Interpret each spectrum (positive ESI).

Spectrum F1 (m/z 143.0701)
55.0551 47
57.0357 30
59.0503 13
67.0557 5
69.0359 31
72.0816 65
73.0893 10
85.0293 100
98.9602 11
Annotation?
C7H11O3+; most likely C7H10O3 as [M+H]+. No structure assigned. tR 3.4 min.
Peak assignments: 85.0293 = C4H5O2+; 59.0503 = C3H7O+; 55.0551 = C4H7+
Structure candidates for C7H10O3 [M+H]+, most likely first: 2-Ethyl-4-Hydroxy-5-Methylfuran-3(2h)-One, CCC1OC(C)=C(O)C1=O 0.14; something else 0.86

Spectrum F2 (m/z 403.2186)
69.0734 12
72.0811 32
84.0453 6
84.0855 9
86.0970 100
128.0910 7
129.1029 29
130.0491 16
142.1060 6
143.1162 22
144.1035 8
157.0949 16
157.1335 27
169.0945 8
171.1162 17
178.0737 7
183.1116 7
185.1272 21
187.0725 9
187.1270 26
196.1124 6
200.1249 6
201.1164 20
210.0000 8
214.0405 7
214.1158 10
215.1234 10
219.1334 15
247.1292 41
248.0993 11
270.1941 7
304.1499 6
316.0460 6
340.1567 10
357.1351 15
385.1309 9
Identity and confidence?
The ion is C17H31N4O7+. This ion alone may not settle the call. tR 3.4 min.
Peak assignments: 304.1499 = C12H22N3O6+; 247.1292 = C10H19N2O5+; 219.1334 = C9H19N2O4+; 201.1164 = C13H15NO+•; 196.1124 = C14H14N+; 187.0725 = C7H11N2O4+; 171.1162 = C13H15+; 157.1335 = C8H17N2O+; 129.1029 = C6H13N2O+; 86.0970 = C5H12N+; 84.0453 = C4H6NO+; 72.0811 = C4H10N+

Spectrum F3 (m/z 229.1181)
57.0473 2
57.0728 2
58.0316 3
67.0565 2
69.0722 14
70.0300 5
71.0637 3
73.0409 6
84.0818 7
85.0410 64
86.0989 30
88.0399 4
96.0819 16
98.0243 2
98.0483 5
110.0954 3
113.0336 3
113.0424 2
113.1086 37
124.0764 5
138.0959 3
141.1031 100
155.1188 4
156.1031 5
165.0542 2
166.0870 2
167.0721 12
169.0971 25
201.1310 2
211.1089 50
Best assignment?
C10H17N2O4+; most likely C10H16N2O4 as [M+H]+. No structure assigned. tR 3.4 min.
Peak assignments: 211.1089 = C10H15N2O3+; 169.0971 = C8H13N2O2+; 156.1031 = C8H14NO2+; 155.1188 = C8H15N2O+; 141.1031 = C7H13N2O+; 124.0764 = C7H10NO+; 113.1086 = C6H13N2+; 96.0819 = C6H10N+; 88.0399 = C3H6NO2+; 84.0818 = C5H10N+; 70.0300 = C3H4NO+
Structure candidates for C10H16N2O4 [M+H]+, most likely first: 2-(5-butan-2-yl-3,6-dioxopiperazin-2-yl)acetic acid, CCC(C)C1NC(=O)C(CC(=O)O)NC1=O (in silico) 0.10; CC(C)CC1NC(=O)C(CC(=O)O)NC1=O 0.09; something else 0.81

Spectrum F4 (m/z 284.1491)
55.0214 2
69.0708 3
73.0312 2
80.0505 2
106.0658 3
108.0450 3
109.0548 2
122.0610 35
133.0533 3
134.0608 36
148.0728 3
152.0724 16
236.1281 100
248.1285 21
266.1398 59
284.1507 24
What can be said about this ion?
C14H22NO5+; most likely C14H21NO5 as [M+H]+. No structure assigned. tR 3.4 min.
Peak assignments: 284.1507 = C14H22NO5+ (precursor); 266.1398 = C14H20NO4+; 248.1285 = C14H18NO3+; 236.1281 = C13H18NO3+; 134.0608 = C8H8NO+; 122.0610 = C7H8NO+

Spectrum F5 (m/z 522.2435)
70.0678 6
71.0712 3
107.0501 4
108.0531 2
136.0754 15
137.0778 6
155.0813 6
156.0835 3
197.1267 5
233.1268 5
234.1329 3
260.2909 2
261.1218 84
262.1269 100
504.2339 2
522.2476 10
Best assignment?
Not annotated. tR 3.4 min.

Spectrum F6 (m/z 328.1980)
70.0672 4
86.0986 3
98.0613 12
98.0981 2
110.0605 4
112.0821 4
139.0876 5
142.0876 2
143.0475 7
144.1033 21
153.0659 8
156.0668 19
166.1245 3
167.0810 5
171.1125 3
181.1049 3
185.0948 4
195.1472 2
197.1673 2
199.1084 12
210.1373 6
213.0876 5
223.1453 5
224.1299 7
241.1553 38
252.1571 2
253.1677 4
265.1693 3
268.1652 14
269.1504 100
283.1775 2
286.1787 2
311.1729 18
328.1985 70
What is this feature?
C14H26N5O4+; most likely C14H25N5O4 as [M+H]+. No structure assigned. Likely class: Carboxylic acids and derivatives. tR 3.5 min.
Peak assignments: 328.1985 = C14H26N5O4+ (precursor); 311.1729 = C14H23N4O4+; 269.1504 = C13H21N2O4+; 268.1652 = C13H22N3O3+; 241.1553 = C12H21N2O3+; 224.1299 = C12H18NO3+; 223.1453 = C12H19N2O2+; 213.0876 = C9H13N2O4+; 199.1084 = C9H15N2O3+; 167.0810 = C8H11N2O2+; 156.0668 = C7H10NO3+; 153.0659 = C7H9N2O2+; 144.1033 = C7H14NO2+; 139.0876 = C7H11N2O+; 110.0605 = C6H8NO+; 98.0613 = C5H8NO+

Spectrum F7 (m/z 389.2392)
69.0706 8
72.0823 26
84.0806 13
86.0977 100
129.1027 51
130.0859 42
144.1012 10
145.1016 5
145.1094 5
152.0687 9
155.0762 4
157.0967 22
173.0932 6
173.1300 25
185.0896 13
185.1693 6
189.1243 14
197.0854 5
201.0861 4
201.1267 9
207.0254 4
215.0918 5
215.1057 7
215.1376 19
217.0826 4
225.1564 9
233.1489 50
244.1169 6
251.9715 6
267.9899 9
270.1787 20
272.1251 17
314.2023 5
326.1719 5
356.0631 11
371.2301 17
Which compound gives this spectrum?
C17H33N4O6+; most likely C17H32N4O6 as [M+H]+. No structure assigned. tR 3.5 min.
Peak assignments: 371.2301 = C17H31N4O5+; 326.1719 = C15H24N3O5+; 272.1251 = C11H18N3O5+; 233.1489 = C10H21N2O4+; 225.1564 = C7H21N4O4+; 217.0826 = C8H13N2O5+; 215.1057 = C14H15O2+; 215.0918 = C10H15O5+; 201.1267 = C14H17O+; 201.0861 = C8H13N2O4+; 189.1243 = C8H17N2O3+; 173.0932 = C7H13N2O3+; 157.0967 = C7H13N2O2+; 145.1094 = C5H13N4O+; 145.1016 = C11H13+; 144.1012 = C7H14NO2+; 130.0859 = C6H12NO2+; 129.1027 = C6H13N2O+; 86.0977 = C5H12N+; 84.0806 = C5H10N+; 69.0706 = C5H9+
Structure candidates for C17H32N4O6 [M+H]+, most likely first: CCC(C)C(NC(=O)C(NC(=O)CN)C(C)C)C(=O)NC(C(=O)O)C(C)O (in silico) 0.07; CC(C)CC(NC(=O)C(NC(=O)CN)C(C)C)C(=O)NC(C(=O)O)C(C)O (in silico) 0.04; something else 0.89

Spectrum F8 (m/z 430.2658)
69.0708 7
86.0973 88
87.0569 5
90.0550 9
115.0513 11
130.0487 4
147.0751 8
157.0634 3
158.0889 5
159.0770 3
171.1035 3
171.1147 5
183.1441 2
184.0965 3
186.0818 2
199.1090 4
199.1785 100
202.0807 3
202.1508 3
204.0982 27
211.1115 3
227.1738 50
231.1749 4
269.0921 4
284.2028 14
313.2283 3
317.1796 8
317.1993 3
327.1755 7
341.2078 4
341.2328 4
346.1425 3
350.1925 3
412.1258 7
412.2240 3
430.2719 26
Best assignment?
C19H36N5O6+; most likely C19H35N5O6 as [M+H]+. No structure assigned. Likely class: Polypeptides. tR 3.5 min.
Peak assignments: 231.1749 = C16H23O+; 204.0982 = C7H14N3O4+; 115.0513 = C4H7N2O2+; 90.0550 = C3H8NO2+; 86.0973 = C5H12N+; 69.0708 = C5H9+

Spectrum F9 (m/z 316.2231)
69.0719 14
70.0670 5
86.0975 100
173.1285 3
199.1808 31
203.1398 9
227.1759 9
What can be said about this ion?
C15H30N3O4+; most likely C15H29N3O4 as [M+H]+. No structure assigned. Likely class: Polypeptides. tR 3.5 min.
Peak assignments: 227.1759 = C12H23N2O2+; 203.1398 = C9H19N2O3+; 199.1808 = C11H23N2O+; 86.0975 = C5H12N+
Structure candidates for C15H29N3O4 [M+H]+, most likely first: Ile-Ile-Ala, CCC(C)C(N)C(=O)NC(C(=O)NC(C)C(=O)O)C(C)CC 0.04; Leu-Leu-Ala, CC(C)CC(N)C(=O)NC(CC(C)C)C(=O)NC(C)C(=O)O 0.04; Ile-Leu-Ala, CCC(C)C(N)C(=O)NC(CC(C)C)C(=O)NC(C)C(=O)O 0.04; Leu-Ile-Ala, CCC(C)C(NC(=O)C(N)CC(C)C)C(=O)NC(C)C(=O)O 0.04; something else 0.84

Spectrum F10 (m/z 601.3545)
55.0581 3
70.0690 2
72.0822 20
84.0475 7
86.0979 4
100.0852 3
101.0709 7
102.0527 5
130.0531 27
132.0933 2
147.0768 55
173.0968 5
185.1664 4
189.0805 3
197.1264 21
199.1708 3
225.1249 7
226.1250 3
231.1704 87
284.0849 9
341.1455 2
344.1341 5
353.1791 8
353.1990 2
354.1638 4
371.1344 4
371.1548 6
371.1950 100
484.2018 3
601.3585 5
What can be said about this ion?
C27H49N6O9+; most likely C27H48N6O9 as [M+H]+. No structure assigned. Likely class: Carboxylic acids and derivatives. tR 3.5 min.
Peak assignments: 601.3585 = C27H49N6O9+ (precursor); 344.1341 = C15H22NO8+; 284.0849 = C6H14N5O8+; 231.1704 = C11H23N2O3+; 225.1249 = C11H17N2O3+; 197.1264 = C8H15N5O+•; 185.1664 = C10H21N2O+; 173.0968 = C12H13O+; 147.0768 = C5H11N2O3+; 130.0531 = C8H6N2+•; 101.0709 = C4H9N2O+

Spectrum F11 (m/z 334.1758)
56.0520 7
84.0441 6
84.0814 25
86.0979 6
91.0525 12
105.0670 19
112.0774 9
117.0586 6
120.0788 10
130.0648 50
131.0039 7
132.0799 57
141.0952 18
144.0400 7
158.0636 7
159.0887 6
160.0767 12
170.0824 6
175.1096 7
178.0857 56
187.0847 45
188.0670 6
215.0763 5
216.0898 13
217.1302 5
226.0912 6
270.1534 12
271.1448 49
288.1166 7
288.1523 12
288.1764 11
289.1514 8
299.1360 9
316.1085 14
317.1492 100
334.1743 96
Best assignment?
The ion is C17H24N3O4+. tR 3.5 min.
Peak assignments: 334.1743 = C17H24N3O4+ (precursor); 317.1492 = C17H21N2O4+; 271.1448 = C16H19N2O2+; 216.0898 = C12H12N2O2+•; 188.0670 = C6H10N3O4+; 178.0857 = C10H12NO2+; 170.0824 = C8H12NO3+; 160.0767 = C10H10NO+; 144.0400 = C4H6N3O3+; 132.0799 = C9H10N+; 130.0648 = C9H8N+; 105.0670 = C3H9N2O2+; 84.0814 = C5H10N+; 84.0441 = C4H6NO+

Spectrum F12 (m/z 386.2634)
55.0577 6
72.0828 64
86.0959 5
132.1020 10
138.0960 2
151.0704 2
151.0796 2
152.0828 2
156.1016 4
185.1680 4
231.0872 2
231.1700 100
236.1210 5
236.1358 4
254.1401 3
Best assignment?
C19H36N3O5+; most likely C19H35N3O5 as [M+H]+. No structure assigned. tR 3.5 min.
Peak assignments: 231.1700 = C11H23N2O3+; 156.1016 = C8H14NO2+; 132.1020 = C6H14NO2+; 86.0959 = C5H12N+

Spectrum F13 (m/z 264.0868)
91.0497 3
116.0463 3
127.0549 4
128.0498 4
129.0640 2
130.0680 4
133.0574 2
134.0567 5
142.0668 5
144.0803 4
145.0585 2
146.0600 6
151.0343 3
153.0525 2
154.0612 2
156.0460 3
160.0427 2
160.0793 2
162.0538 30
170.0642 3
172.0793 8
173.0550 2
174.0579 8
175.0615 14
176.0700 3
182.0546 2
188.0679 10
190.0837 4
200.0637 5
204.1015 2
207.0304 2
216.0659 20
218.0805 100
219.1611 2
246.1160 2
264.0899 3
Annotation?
C13H14NO5+; most likely C13H13NO5 as [M+H]+. No structure assigned. tR 3.6 min.
Peak assignments: 264.0899 = C13H14NO5+ (precursor); 218.0805 = C12H12NO3+; 216.0659 = C12H10NO3+; 175.0615 = C7H11O5+; 146.0600 = C9H8NO+

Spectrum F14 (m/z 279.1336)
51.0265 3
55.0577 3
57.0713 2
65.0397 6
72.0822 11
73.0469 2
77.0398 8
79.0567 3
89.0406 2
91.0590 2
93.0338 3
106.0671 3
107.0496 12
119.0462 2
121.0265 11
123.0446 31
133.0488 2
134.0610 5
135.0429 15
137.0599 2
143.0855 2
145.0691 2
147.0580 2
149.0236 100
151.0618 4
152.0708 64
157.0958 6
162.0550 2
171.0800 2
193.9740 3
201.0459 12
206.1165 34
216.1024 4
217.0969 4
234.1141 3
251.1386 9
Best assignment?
C14H19N2O4+; most likely C14H18N2O4 as [M+H]+. No structure assigned. Likely class: Carboxylic acids and derivatives. tR 3.7 min.
Peak assignments: 251.1386 = C13H19N2O3+; 217.0969 = C12H13N2O2+; 206.1165 = C12H16NO2+; 152.0708 = C8H10NO2+; 149.0236 = C8H5O3+; 134.0610 = C8H8NO+; 123.0446 = C7H7O2+; 107.0496 = C7H7O+; 77.0398 = C6H5+; 65.0397 = C5H5+
Structure candidates for C14H18N2O4 [M+H]+, most likely first: CC(C)C1NC(=O)C(Cc2ccc(O)c(O)c2)NC1=O (in silico) 0.14; something else 0.86

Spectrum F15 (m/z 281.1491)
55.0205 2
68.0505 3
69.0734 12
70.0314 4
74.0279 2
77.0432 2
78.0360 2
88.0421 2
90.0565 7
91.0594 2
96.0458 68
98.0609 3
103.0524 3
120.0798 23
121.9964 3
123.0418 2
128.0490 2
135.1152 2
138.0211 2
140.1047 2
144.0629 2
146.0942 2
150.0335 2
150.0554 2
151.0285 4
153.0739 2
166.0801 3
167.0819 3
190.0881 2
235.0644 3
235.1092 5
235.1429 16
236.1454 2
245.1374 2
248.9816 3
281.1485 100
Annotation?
Unknown. tR 3.7 min.

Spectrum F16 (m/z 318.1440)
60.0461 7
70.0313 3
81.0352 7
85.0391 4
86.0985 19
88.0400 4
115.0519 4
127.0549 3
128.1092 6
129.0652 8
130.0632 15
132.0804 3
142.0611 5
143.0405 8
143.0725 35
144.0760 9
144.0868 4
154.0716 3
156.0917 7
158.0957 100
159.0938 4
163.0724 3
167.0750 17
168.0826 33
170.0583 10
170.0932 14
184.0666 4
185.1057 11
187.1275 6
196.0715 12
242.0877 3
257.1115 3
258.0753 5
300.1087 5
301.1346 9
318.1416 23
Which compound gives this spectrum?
C16H20N3O4+; most likely C16H19N3O4 as [M+H]+. No structure assigned. Likely class: Harmala alkaloids. tR 3.7 min.
Peak assignments: 318.1416 = C16H20N3O4+ (precursor); 258.0753 = C14H12NO4+; 196.0715 = C8H10N3O3+; 170.0932 = C7H12N3O2+; 158.0957 = C11H12N+; 143.0725 = C10H9N+•; 142.0611 = C5H8N3O2+; 129.0652 = C5H9N2O2+; 88.0400 = C3H6NO2+; 85.0391 = C3H5N2O+
Structure candidates for C16H19N3O4 [M+H]+, most likely first: CC1NC(C(=O)NC(CO)C(=O)O)Cc2c1[nH]c1ccccc21 (in silico) 0.19; something else 0.81

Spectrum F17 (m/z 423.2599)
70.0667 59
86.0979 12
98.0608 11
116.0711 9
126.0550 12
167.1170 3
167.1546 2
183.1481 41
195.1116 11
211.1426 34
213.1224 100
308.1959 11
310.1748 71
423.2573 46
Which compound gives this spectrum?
C21H35N4O5+; most likely C21H34N4O5 as [M+H]+. No structure assigned. Likely class: Polypeptides. tR 3.7 min.
Peak assignments: 423.2573 = C21H35N4O5+ (precursor); 310.1748 = C15H24N3O4+; 308.1959 = C16H26N3O3+; 213.1224 = C10H17N2O3+; 126.0550 = C6H8NO2+; 116.0711 = C5H10NO2+; 98.0608 = C5H8NO+
Structure candidates for C21H34N4O5 [M+H]+, most likely first: CC(C)CC(N)C(=O)N1CCCC1C(=O)N1CCCC1C(=O)N1CCCC1C(=O)O (in silico) 0.12; CCC(C)C(N)C(=O)N1CCCC1C(=O)N1CCCC1C(=O)N1CCCC1C(=O)O (in silico) 0.09; something else 0.79

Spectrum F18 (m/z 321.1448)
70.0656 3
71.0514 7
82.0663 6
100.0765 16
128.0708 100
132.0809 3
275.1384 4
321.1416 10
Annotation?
C16H21N2O5+; most likely C16H20N2O5 as [M+H]+. No structure assigned. tR 3.7 min.
Peak assignments: 321.1416 = C16H21N2O5+ (precursor); 275.1384 = C15H19N2O3+; 128.0708 = C6H10NO2+; 100.0765 = C5H10NO+; 82.0663 = C5H8N+
Structure candidates for C16H20N2O5 [M+H]+, most likely first: O=C(CN1CCCC1C(=O)O)NC(Cc1ccccc1)C(=O)O (in silico) 0.19; something else 0.81

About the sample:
Source given for the study: vinegar
MS platform: Agilent 5977B,  TripleTOF5600
Material: commercial vinegar
Study: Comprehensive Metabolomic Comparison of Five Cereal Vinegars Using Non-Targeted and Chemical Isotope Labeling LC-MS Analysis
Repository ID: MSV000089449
